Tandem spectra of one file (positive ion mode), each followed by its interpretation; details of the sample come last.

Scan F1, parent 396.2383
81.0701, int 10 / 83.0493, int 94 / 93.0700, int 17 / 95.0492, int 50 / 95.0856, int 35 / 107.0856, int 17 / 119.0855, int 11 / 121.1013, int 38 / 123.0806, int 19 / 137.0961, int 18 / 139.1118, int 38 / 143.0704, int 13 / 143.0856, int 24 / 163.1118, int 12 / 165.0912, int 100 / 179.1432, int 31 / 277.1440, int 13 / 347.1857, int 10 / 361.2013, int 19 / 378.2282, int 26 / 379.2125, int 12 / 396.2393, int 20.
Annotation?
Composition C21H34NO6+; not identified further. Observed at 8.6 min.
Annotated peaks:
  396.2393 C21H34NO6+ (precursor)
  379.2125 C21H31O6+ loss of NH3
  378.2282 C21H32NO5+ loss of H2O
  361.2013 C21H29O5+ loss of H2O + NH3
  347.1857 C20H27O5+ loss of CH7NO
  277.1440 C16H21O4+
  179.1432 C12H19O+
  165.0912 C10H13O2+
  163.1118 C11H15O+
  143.0856 C11H11+
  143.0704 C7H11O3+
  139.1118 C9H15O+
  137.0961 C9H13O+
  123.0806 C8H11O+
  121.1013 C9H13+
  119.0855 C9H11+
  107.0856 C8H11+
  95.0856 C7H11+
  95.0492 C6H7O+
  93.0700 C7H9+
  83.0493 C5H7O+
  81.0701 C6H9+

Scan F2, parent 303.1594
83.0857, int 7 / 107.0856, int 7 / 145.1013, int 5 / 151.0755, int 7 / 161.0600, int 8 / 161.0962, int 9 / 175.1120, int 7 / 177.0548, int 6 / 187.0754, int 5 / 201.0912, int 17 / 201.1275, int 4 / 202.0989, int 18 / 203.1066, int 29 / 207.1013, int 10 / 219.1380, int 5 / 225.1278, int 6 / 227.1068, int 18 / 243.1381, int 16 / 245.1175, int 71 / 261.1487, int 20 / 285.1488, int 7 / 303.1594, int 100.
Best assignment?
Composition C18H23O4+; not identified further. Observed at 8.7 min.
Annotated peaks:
  303.1594 C18H23O4+ (precursor)
  285.1488 C18H21O3+ loss of H2O
  261.1487 C16H21O3+ loss of C2H2O
  245.1175 C15H17O3+ loss of C3H6O
  243.1381 C16H19O2+ loss of C2H4O2
  227.1068 C15H15O2+ loss of C3H8O2
  225.1278 C16H17O+ loss of C2H6O3
  219.1380 C14H19O2+ loss of C4H4O2
  207.1013 C12H15O3+ loss of C6H8O
  203.1066 C13H15O2+
  202.0989 C13H14O2+•
  201.1275 C14H17O+
  201.0912 C13H13O2+
  187.0754 C12H11O2+
  177.0548 C10H9O3+
  175.1120 C12H15O+
  161.0962 C11H13O+
  161.0600 C10H9O2+
  151.0755 C9H11O2+
  145.1013 C11H13+
  107.0856 C8H11+
  83.0857 C6H11+

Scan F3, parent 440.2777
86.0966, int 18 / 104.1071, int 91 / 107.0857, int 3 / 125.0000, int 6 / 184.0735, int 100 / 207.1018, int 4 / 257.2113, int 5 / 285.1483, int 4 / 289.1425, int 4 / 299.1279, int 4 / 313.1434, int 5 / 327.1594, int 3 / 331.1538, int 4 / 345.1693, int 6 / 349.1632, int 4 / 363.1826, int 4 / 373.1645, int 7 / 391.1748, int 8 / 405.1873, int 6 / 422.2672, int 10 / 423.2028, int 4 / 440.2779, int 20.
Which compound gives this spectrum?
lysophosphatidylcholine; LPC 12:0; C20H42NO7P; [M+H]+. The spectrum gives chain length, not branching or attachment site. Observed at 8.6 min.
Annotated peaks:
  440.2779 C20H43NO7P+ (precursor)
  422.2672 C20H41NO6P+ loss of H2O
  257.2113 C15H29O3+
  207.1018 C12H15O3+
  184.0735 C5H15NO4P+
  125.0000 C2H6O4P+
  104.1071 C5H14NO+
  86.0966 C5H12N+

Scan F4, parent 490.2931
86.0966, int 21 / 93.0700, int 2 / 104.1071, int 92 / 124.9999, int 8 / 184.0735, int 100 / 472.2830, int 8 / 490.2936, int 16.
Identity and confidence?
LPC 16:3, C24H44NO7P, [M+H]+; lysophosphatidylcholine by its class-specific fragments. Observed at 9.0 min.
Annotated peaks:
  490.2936 C24H45NO7P+ (precursor)
  472.2830 C24H43NO6P+ loss of H2O
  184.0735 C5H15NO4P+
  124.9999 C2H6O4P+
  104.1071 C5H14NO+
  86.0966 C5H12N+

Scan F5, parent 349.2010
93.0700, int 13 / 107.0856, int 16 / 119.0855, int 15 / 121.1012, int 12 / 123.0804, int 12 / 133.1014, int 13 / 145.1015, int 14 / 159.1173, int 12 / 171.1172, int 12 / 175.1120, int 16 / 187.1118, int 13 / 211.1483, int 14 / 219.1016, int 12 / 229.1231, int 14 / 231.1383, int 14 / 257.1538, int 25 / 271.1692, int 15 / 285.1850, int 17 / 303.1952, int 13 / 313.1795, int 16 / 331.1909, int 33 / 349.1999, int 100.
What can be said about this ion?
Composition C20H29O5+; not identified further. Observed at 8.7 min.
Annotated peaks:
  349.1999 C20H29O5+ (precursor)
  331.1909 C20H27O4+ loss of H2O
  313.1795 C20H25O3+ loss of 2 H2O
  303.1952 C19H27O3+ loss of CH2O2
  285.1850 C19H25O2+ loss of CH2O2 + H2O
  271.1692 C18H23O2+ loss of C2H6O3
  257.1538 C17H21O2+ loss of C3H8O3
  231.1383 C15H19O2+
  229.1231 C15H17O2+
  219.1016 C13H15O3+
  211.1483 C16H19+
  187.1118 C13H15O+
  175.1120 C12H15O+
  171.1172 C13H15+
  159.1173 C12H15+
  145.1015 C11H13+
  133.1014 C10H13+
  123.0804 C8H11O+
  121.1012 C9H13+
  119.0855 C9H11+
  107.0856 C8H11+
  93.0700 C7H9+

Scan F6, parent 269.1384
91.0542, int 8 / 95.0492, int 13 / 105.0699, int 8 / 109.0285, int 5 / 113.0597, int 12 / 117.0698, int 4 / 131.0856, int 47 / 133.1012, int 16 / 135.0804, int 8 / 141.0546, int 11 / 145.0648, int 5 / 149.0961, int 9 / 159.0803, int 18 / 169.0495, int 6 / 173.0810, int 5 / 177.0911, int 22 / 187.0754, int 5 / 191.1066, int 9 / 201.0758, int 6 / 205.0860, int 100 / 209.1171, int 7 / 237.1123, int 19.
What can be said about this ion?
Ion C14H21O5+, likely [M+H]+ of C14H20O5; structure open. Observed at 8.2 min.
Annotated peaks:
  237.1123 C13H17O4+ loss of CH4O
  209.1171 C12H17O3+ loss of C2H4O2
  205.0860 C12H13O3+ loss of C2H8O2
  201.0758 C9H13O5+ loss of C5H8
  191.1066 C12H15O2+ loss of C2H6O3
  187.0754 C12H11O2+ loss of C2H10O3
  177.0911 C11H13O2+ loss of C3H8O3
  173.0810 C8H13O4+ loss of C6H8O
  169.0495 C8H9O4+
  159.0803 C11H11O+
  149.0961 C10H13O+
  145.0648 C10H9O+
  141.0546 C7H9O3+
  135.0804 C9H11O+
  133.1012 C10H13+
  131.0856 C10H11+
  117.0698 C9H9+
  113.0597 C6H9O2+
  109.0285 C6H5O2+
  105.0699 C8H9+
  95.0492 C6H7O+
  91.0542 C7H7+

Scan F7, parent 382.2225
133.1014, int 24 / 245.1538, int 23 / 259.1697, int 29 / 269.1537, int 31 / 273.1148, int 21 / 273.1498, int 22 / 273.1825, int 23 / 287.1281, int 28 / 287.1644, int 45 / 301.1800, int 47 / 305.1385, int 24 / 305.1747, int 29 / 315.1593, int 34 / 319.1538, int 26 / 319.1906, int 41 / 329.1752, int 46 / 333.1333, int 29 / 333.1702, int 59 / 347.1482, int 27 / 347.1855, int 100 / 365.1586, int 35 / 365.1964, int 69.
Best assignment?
Ion C20H32NO6+, likely [M+NH4]+ of C20H28O6; structure open. Observed at 8.1 min.
Annotated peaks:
  365.1964 C20H29O6+ loss of NH3
  347.1855 C20H27O5+ loss of H2O + NH3
  333.1702 C19H25O5+ loss of CH7NO
  329.1752 C20H25O4+ loss of 2 H2O + NH3
  319.1906 C19H27O4+ loss of CH5NO2
  319.1538 C18H23O5+ loss of C2H9NO
  315.1593 C19H23O4+ loss of CH9NO2
  305.1747 C18H25O4+ loss of C2H7NO2
  305.1385 C17H21O5+ loss of C3H11NO
  301.1800 C19H25O3+ loss of CH7NO3
  287.1644 C18H23O3+ loss of C2H9NO3
  287.1281 C17H19O4+ loss of C3H13NO2
  269.1537 C18H21O2+
  259.1697 C17H23O2+
  245.1538 C16H21O2+
  133.1014 C10H13+

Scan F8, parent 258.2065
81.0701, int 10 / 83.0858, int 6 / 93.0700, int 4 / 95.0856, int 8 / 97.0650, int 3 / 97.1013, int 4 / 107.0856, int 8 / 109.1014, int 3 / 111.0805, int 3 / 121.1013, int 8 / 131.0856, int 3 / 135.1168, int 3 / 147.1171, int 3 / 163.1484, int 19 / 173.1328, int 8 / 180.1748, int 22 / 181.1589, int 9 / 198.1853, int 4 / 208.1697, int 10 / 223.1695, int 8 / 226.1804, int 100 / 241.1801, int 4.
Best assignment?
Composition C14H28NO3+; not identified further. Observed at 9.0 min.
Annotated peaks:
  241.1801 C14H25O3+ loss of NH3
  226.1804 C13H24NO2+ loss of CH4O
  223.1695 C14H23O2+ loss of H2O + NH3
  208.1697 C13H22NO+ loss of CH6O2
  181.1589 C12H21O+ loss of C2H7NO2
  180.1748 C12H22N+ loss of C2H6O3
  173.1328 C13H17+ loss of CH11NO3
  163.1484 C12H19+ loss of C2H9NO3
  121.1013 C9H13+
  107.0856 C8H11+
  97.1013 C7H13+
  95.0856 C7H11+
  93.0700 C7H9+
  83.0858 C6H11+
  81.0701 C6H9+

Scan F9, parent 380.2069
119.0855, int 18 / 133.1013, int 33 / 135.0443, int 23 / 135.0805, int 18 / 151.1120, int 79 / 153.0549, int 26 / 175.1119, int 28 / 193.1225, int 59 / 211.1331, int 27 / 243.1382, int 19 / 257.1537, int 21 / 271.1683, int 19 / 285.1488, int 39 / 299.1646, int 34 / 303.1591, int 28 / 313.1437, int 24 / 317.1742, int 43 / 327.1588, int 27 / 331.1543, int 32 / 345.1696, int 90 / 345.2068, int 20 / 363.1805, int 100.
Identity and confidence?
Ion C20H30NO6+, likely [M+NH4]+ of C20H26O6; structure open. Observed at 8.2 min.
Annotated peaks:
  363.1805 C20H27O6+ loss of NH3
  345.1696 C20H25O5+ loss of H2O + NH3
  331.1543 C19H23O5+ loss of CH7NO
  327.1588 C20H23O4+ loss of 2 H2O + NH3
  317.1742 C19H25O4+ loss of CH5NO2
  313.1437 C19H21O4+ loss of CH9NO2
  303.1591 C18H23O4+ loss of C2H7NO2
  299.1646 C19H23O3+ loss of CH7NO3
  285.1488 C18H21O3+ loss of C2H9NO3
  257.1537 C17H21O2+
  243.1382 C16H19O2+
  211.1331 C12H19O3+
  193.1225 C12H17O2+
  175.1119 C12H15O+
  153.0549 C8H9O3+
  151.1120 C10H15O+
  135.0805 C9H11O+
  135.0443 C8H7O2+
  133.1013 C10H13+
  119.0855 C9H11+

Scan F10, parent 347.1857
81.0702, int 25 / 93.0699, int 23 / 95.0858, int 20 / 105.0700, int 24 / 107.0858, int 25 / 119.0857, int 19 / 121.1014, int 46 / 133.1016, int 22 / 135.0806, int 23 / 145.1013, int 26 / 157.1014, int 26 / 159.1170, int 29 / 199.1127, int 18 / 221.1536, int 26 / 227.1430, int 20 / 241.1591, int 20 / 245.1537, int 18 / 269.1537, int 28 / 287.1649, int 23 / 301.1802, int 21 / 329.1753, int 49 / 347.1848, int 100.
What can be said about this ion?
Composition C20H27O5+; not identified further. Observed at 8.5 min.
Annotated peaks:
  347.1848 C20H27O5+ (precursor)
  329.1753 C20H25O4+ loss of H2O
  301.1802 C19H25O3+ loss of CH2O2
  287.1649 C18H23O3+ loss of C2H4O2
  269.1537 C18H21O2+ loss of C2H6O3
  245.1537 C16H21O2+
  241.1591 C17H21O+
  227.1430 C16H19O+
  221.1536 C14H21O2+
  199.1127 C14H15O+
  159.1170 C12H15+
  157.1014 C12H13+
  145.1013 C11H13+
  135.0806 C9H11O+
  133.1016 C10H13+
  121.1014 C9H13+
  119.0857 C9H11+
  107.0858 C8H11+
  105.0700 C8H9+
  95.0858 C7H11+
  93.0699 C7H9+
  81.0702 C6H9+

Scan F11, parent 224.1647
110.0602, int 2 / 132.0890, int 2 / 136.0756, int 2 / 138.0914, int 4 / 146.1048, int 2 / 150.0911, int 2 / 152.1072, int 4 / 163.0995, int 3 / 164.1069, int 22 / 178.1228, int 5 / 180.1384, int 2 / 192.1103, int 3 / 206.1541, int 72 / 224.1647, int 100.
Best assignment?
Ion C13H22NO2+, likely [M+H]+ of C13H21NO2; structure open. Observed at 8.1 min.
Annotated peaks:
  224.1647 C13H22NO2+ (precursor)
  206.1541 C13H20NO+ loss of H2O
  178.1228 C11H16NO+ loss of C2H6O
  164.1069 C10H14NO+ loss of C3H8O
  152.1072 C9H14NO+ loss of C4H8O
  138.0914 C8H12NO+ loss of C5H10O

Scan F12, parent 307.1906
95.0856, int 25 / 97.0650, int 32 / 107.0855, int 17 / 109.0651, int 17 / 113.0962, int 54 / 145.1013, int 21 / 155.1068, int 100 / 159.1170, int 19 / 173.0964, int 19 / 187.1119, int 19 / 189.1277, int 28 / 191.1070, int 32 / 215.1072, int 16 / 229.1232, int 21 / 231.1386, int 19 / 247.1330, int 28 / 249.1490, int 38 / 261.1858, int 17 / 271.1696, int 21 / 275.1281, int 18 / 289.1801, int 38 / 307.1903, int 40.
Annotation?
Composition C18H27O4+; not identified further. Observed at 8.2 min.
Annotated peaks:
  307.1903 C18H27O4+ (precursor)
  289.1801 C18H25O3+ loss of H2O
  271.1696 C18H23O2+ loss of 2 H2O
  261.1858 C17H25O2+ loss of CH2O2
  249.1490 C15H21O3+ loss of C3H6O
  247.1330 C15H19O3+ loss of C3H8O
  231.1386 C15H19O2+ loss of C3H8O2
  229.1232 C15H17O2+ loss of C3H10O2
  191.1070 C12H15O2+
  189.1277 C13H17O+
  187.1119 C13H15O+
  173.0964 C12H13O+
  159.1170 C12H15+
  155.1068 C9H15O2+
  145.1013 C11H13+
  113.0962 C7H13O+
  109.0651 C7H9O+
  107.0855 C8H11+
  97.0650 C6H9O+
  95.0856 C7H11+

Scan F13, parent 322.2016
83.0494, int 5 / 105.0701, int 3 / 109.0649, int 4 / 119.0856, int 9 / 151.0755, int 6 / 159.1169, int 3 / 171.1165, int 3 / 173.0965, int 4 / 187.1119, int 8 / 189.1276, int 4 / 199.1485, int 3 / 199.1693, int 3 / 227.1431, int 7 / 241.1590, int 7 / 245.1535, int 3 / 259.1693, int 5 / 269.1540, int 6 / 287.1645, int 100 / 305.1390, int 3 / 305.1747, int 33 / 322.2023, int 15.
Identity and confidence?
Ion C18H28NO4+, likely [M+NH4]+ of C18H24O4; structure open. Observed at 8.4 min.
Chance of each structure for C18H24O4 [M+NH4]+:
  CC1=CC(=O)C(C)(CCC(=O)O)C2C3CC4CC12CC4(C)O3: 14%
  CC(C=CC1(O)C(C)=C(C2CC2)C(=O)CC1(C)C)=CC(=O)O: 13%
  C=CCC1=C(C)C(O)(C=CC(C)=CC(=O)O)C(C)(C)CC1=O: 6%
  CC12CCC34CC3(CC(=O)O)C(=O)CCC4C1(C)CCC2=O: 6%
  something else: 61%
Annotated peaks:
  322.2023 C18H28NO4+ (precursor)
  305.1747 C18H25O4+ loss of NH3
  287.1645 C18H23O3+ loss of H2O + NH3
  269.1540 C18H21O2+ loss of 2 H2O + NH3
  259.1693 C17H23O2+ loss of CH5NO2
  241.1590 C17H21O+ loss of CH7NO3
  227.1431 C16H19O+ loss of C2H9NO3
  189.1276 C13H17O+
  187.1119 C13H15O+
  173.0965 C12H13O+
  151.0755 C9H11O2+
  119.0856 C9H11+
  83.0494 C5H7O+

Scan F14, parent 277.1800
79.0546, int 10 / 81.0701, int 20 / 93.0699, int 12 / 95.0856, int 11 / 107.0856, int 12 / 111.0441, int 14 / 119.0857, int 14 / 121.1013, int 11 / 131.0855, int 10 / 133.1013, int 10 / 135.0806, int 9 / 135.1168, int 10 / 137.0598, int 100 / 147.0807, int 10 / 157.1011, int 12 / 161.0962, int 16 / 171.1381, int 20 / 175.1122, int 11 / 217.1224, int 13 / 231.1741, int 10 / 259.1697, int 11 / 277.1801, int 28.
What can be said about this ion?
Composition C17H25O3+; not identified further. Observed at 8.7 min.
Annotated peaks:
  277.1801 C17H25O3+ (precursor)
  259.1697 C17H23O2+ loss of H2O
  231.1741 C16H23O+ loss of CH2O2
  217.1224 C14H17O2+ loss of C3H8O
  175.1122 C12H15O+
  171.1381 C10H19O2+
  161.0962 C11H13O+
  157.1011 C12H13+
  147.0807 C10H11O+
  137.0598 C8H9O2+
  135.1168 C10H15+
  135.0806 C9H11O+
  133.1013 C10H13+
  131.0855 C10H11+
  121.1013 C9H13+
  119.0857 C9H11+
  111.0441 C6H7O2+
  107.0856 C8H11+
  95.0856 C7H11+
  93.0699 C7H9+
  81.0701 C6H9+
  79.0546 C6H7+

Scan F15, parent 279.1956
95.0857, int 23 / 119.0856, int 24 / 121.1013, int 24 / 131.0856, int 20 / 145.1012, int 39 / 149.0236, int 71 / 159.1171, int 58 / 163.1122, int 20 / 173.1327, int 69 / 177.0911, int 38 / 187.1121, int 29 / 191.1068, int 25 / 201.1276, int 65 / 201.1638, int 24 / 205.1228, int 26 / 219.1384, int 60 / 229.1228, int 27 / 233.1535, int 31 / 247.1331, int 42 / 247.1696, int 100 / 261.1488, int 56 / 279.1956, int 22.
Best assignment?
Composition C17H27O3+; not identified further. Observed at 9.1 min.
Annotated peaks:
  279.1956 C17H27O3+ (precursor)
  247.1696 C16H23O2+ loss of CH4O
  233.1535 C15H21O2+ loss of C2H6O
  219.1384 C14H19O2+ loss of C3H8O
  205.1228 C13H17O2+ loss of C4H10O
  201.1638 C15H21+ loss of C2H6O3
  201.1276 C14H17O+ loss of C3H10O2
  191.1068 C12H15O2+ loss of C5H12O
  177.0911 C11H13O2+
  173.1327 C13H17+
  163.1122 C11H15O+
  159.1171 C12H15+
  145.1012 C11H13+
  131.0856 C10H11+
  121.1013 C9H13+
  119.0856 C9H11+
  95.0857 C7H11+

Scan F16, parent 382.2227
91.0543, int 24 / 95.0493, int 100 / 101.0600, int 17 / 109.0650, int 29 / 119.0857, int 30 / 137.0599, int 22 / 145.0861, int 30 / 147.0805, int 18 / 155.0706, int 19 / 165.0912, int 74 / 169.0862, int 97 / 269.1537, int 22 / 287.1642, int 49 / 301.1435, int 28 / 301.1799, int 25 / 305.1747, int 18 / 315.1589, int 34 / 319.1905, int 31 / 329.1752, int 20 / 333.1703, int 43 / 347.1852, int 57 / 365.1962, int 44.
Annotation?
Ion C20H32NO6+, likely [M+NH4]+ of C20H28O6; structure open. Observed at 8.6 min.
Annotated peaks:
  365.1962 C20H29O6+ loss of NH3
  347.1852 C20H27O5+ loss of H2O + NH3
  333.1703 C19H25O5+ loss of CH7NO
  329.1752 C20H25O4+ loss of 2 H2O + NH3
  319.1905 C19H27O4+ loss of CH5NO2
  315.1589 C19H23O4+ loss of CH9NO2
  305.1747 C18H25O4+ loss of C2H7NO2
  301.1799 C19H25O3+ loss of CH7NO3
  301.1435 C18H21O4+ loss of C2H11NO2
  287.1642 C18H23O3+ loss of C2H9NO3
  269.1537 C18H21O2+
  169.0862 C9H13O3+
  165.0912 C10H13O2+
  155.0706 C8H11O3+
  147.0805 C10H11O+
  145.0861 C7H13O3+
  137.0599 C8H9O2+
  119.0857 C9H11+
  109.0650 C7H9O+
  101.0600 C5H9O2+
  95.0493 C6H7O+
  91.0543 C7H7+

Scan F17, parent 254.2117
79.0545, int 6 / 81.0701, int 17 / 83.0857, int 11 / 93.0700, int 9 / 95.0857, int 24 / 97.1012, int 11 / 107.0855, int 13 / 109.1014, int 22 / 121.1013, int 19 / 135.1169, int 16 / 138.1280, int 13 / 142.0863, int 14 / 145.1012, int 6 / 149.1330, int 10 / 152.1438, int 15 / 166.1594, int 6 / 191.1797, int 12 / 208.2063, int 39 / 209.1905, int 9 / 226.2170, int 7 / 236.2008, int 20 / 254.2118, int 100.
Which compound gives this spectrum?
Composition C15H28NO2+; not identified further. Observed at 8.6 min.
Annotated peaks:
  254.2118 C15H28NO2+ (precursor)
  236.2008 C15H26NO+ loss of H2O
  226.2170 C14H28NO+ loss of CO
  209.1905 C14H25O+ loss of CH3NO
  208.2063 C14H26N+ loss of CH2O2
  191.1797 C14H23+ loss of CH5NO2
  166.1594 C11H20N+ loss of C4H8O2
  152.1438 C10H18N+
  149.1330 C11H17+
  142.0863 C7H12NO2+
  138.1280 C9H16N+
  135.1169 C10H15+
  121.1013 C9H13+
  109.1014 C8H13+
  107.0855 C8H11+
  97.1012 C7H13+
  95.0857 C7H11+
  93.0700 C7H9+
  83.0857 C6H11+
  81.0701 C6H9+
  79.0545 C6H7+

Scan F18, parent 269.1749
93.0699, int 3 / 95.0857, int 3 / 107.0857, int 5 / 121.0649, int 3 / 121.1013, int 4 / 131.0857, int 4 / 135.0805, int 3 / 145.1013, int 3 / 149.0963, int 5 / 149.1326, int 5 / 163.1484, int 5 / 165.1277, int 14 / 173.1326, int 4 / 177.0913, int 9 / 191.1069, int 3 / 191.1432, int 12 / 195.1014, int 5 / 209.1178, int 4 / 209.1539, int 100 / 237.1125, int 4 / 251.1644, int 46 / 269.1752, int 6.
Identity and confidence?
Ion C15H25O4+, likely [M+H]+ of C15H24O4; structure open. Observed at 8.1 min.
Annotated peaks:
  269.1752 C15H25O4+ (precursor)
  251.1644 C15H23O3+ loss of H2O
  209.1539 C13H21O2+ loss of C2H4O2
  209.1178 C12H17O3+ loss of C3H8O
  195.1014 C11H15O3+ loss of C4H10O
  191.1432 C13H19O+ loss of C2H6O3
  173.1326 C13H17+ loss of C2H8O4
  165.1277 C11H17O+
  163.1484 C12H19+
  149.1326 C11H17+
  149.0963 C10H13O+
  121.1013 C9H13+
  107.0857 C8H11+

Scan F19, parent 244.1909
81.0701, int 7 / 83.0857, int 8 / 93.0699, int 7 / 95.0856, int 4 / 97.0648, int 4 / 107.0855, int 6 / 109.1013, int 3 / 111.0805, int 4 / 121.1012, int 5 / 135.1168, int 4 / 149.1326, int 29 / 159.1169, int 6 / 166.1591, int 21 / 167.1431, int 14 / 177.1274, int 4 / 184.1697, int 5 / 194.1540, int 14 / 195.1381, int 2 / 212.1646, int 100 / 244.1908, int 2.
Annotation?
Ion C13H26NO3+, likely [M+H]+ of C13H25NO3; structure open. Observed at 8.1 min.
Annotated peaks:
  244.1908 C13H26NO3+ (precursor)
  212.1646 C12H22NO2+ loss of CH4O
  194.1540 C12H20NO+ loss of CH6O2
  184.1697 C11H22NO+ loss of C2H4O2
  177.1274 C12H17O+ loss of CH9NO2
  167.1431 C11H19O+ loss of C2H7NO2
  166.1591 C11H20N+ loss of C2H6O3
  159.1169 C12H15+ loss of CH11NO3
  149.1326 C11H17+ loss of C2H9NO3
  121.1012 C9H13+
  107.0855 C8H11+
  95.0856 C7H11+
  93.0699 C7H9+
  83.0857 C6H11+
  81.0701 C6H9+

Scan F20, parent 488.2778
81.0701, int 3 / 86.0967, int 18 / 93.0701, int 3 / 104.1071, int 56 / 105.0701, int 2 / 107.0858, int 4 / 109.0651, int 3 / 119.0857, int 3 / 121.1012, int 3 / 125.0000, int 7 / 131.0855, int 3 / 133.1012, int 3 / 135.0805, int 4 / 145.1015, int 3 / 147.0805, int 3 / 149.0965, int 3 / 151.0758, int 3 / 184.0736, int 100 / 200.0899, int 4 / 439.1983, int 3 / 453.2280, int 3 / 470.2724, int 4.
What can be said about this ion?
[M+H]+ of LPC 16:4, C24H42NO7P (rule-based lipid annotation). Observed at 8.5 min.
Annotated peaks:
  184.0736 C5H15NO4P+
  125.0000 C2H6O4P+
  104.1071 C5H14NO+
  86.0967 C5H12N+

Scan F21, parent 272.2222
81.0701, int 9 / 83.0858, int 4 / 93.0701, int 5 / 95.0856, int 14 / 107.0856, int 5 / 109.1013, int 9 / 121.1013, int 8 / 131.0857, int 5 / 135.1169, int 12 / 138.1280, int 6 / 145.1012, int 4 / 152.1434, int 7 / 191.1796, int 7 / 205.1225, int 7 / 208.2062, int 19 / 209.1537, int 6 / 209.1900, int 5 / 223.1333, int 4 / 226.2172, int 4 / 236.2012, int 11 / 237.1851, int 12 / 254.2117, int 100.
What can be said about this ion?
Ion C15H30NO3+, likely [M+H]+ of C15H29NO3; structure open. Observed at 8.7 min.
Chance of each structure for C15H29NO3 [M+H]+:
  15-amino-15-oxopentadecanoic acid, NC(=O)CCCCCCCCCCCCCC(=O)O (in silico): 16%
  something else: 84%
Annotated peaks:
  254.2117 C15H28NO2+ loss of H2O
  237.1851 C15H25O2+ loss of H2O + NH3
  236.2012 C15H26NO+ loss of 2 H2O
  226.2172 C14H28NO+ loss of CH2O2
  209.1900 C14H25O+ loss of CH5NO2
  209.1537 C13H21O2+ loss of C2H9NO
  208.2062 C14H26N+ loss of CH2O2 + H2O
  191.1796 C14H23+ loss of CH7NO3
  152.1434 C10H18N+
  145.1012 C11H13+
  138.1280 C9H16N+
  135.1169 C10H15+
  131.0857 C10H11+
  121.1013 C9H13+
  109.1013 C8H13+
  107.0856 C8H11+
  95.0856 C7H11+
  93.0701 C7H9+
  83.0858 C6H11+
  81.0701 C6H9+

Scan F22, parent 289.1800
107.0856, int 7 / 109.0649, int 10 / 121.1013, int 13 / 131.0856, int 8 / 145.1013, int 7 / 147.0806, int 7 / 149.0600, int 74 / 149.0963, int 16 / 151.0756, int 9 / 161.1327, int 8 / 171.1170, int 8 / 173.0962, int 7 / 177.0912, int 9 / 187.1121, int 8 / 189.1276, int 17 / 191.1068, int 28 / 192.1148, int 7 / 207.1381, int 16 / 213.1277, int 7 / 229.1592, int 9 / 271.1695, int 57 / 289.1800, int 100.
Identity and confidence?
Composition C18H25O3+; not identified further. Observed at 8.9 min.
Annotated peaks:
  289.1800 C18H25O3+ (precursor)
  271.1695 C18H23O2+ loss of H2O
  229.1592 C16H21O+ loss of C2H4O2
  213.1277 C15H17O+ loss of C3H8O2
  207.1381 C13H19O2+ loss of C5H6O
  191.1068 C12H15O2+ loss of C6H10O
  189.1276 C13H17O+
  187.1121 C13H15O+
  177.0912 C11H13O2+
  173.0962 C12H13O+
  171.1170 C13H15+
  161.1327 C12H17+
  151.0756 C9H11O2+
  149.0963 C10H13O+
  149.0600 C9H9O2+
  147.0806 C10H11O+
  145.1013 C11H13+
  131.0856 C10H11+
  121.1013 C9H13+
  109.0649 C7H9O+
  107.0856 C8H11+

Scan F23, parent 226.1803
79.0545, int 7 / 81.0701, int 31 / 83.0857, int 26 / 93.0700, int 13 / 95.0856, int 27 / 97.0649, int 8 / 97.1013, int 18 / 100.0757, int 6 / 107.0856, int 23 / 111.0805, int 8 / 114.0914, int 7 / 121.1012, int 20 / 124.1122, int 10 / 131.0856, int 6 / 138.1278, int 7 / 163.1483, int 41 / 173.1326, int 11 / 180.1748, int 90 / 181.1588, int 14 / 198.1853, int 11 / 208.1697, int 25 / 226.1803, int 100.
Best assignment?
Level 3: related to the [M+H-H2O]+ ion of Brassylic acid, O=C(O)CCCCCCCCCCCC(=O)O, with +HN -O (-0.9840 Da). That gives C13H24NO2+. Reads as O replaced by NH (such as acid to amide). The link is tentative. Observed at 8.9 min.
Annotated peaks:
  226.1803 C13H24NO2+ (precursor)
  208.1697 C13H22NO+ loss of H2O
  181.1588 C12H21O+ loss of CH3NO
  180.1748 C12H22N+ loss of CH2O2
  173.1326 C13H17+ loss of 2 H2O + NH3
  163.1483 C12H19+ loss of CH5NO2
  138.1278 C9H16N+ loss of C4H8O2
  131.0856 C10H11+ loss of C3H13NO2
  124.1122 C8H14N+
  121.1012 C9H13+
  114.0914 C6H12NO+
  111.0805 C7H11O+
  107.0856 C8H11+
  100.0757 C5H10NO+
  97.1013 C7H13+
  97.0649 C6H9O+
  95.0856 C7H11+
  93.0700 C7H9+
  83.0857 C6H11+
  81.0701 C6H9+
  79.0545 C6H7+

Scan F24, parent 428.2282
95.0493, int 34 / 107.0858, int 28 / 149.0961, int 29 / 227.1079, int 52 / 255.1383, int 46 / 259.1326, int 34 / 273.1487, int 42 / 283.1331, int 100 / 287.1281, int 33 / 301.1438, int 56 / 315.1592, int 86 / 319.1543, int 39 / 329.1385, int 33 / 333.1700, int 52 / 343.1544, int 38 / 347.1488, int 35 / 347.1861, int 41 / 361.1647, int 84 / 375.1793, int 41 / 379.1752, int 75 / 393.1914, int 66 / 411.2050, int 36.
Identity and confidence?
Ion C21H34NO8+, likely [M+NH4]+ of C21H30O8; structure open. Observed at 8.3 min.
Annotated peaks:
  393.1914 C21H29O7+ loss of H2O + NH3
  379.1752 C20H27O7+ loss of CH7NO
  361.1647 C20H25O6+ loss of CH9NO2
  347.1861 C20H27O5+ loss of CH7NO3
  347.1488 C19H23O6+ loss of C2H11NO2
  343.1544 C20H23O5+ loss of CH11NO3
  333.1700 C19H25O5+ loss of C2H9NO3
  329.1385 C19H21O5+ loss of C2H13NO3
  319.1543 C18H23O5+
  315.1592 C19H23O4+
  301.1438 C18H21O4+
  283.1331 C18H19O3+
  149.0961 C10H13O+
  107.0858 C8H11+
  95.0493 C6H7O+

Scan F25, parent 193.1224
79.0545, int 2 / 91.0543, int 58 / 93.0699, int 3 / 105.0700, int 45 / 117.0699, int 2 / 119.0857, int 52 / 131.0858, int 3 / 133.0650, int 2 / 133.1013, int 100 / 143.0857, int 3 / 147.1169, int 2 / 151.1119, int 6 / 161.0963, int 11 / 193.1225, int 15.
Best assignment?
Composition C12H17O2+; not identified further. Observed at 8.2 min.
Annotated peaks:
  193.1225 C12H17O2+ (precursor)
  161.0963 C11H13O+ loss of CH4O
  151.1119 C10H15O+ loss of C2H2O
  133.1013 C10H13+ loss of C2H4O2
  119.0857 C9H11+ loss of C3H6O2
  105.0700 C8H9+ loss of C4H8O2
  91.0543 C7H7+

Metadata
Source given for the study: Ocean Environmental Samples
Mass spectrometer: Q Exactive
Sample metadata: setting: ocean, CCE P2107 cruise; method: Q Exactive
Study: 220420 CCEP2107JA EnvMetabOrbi
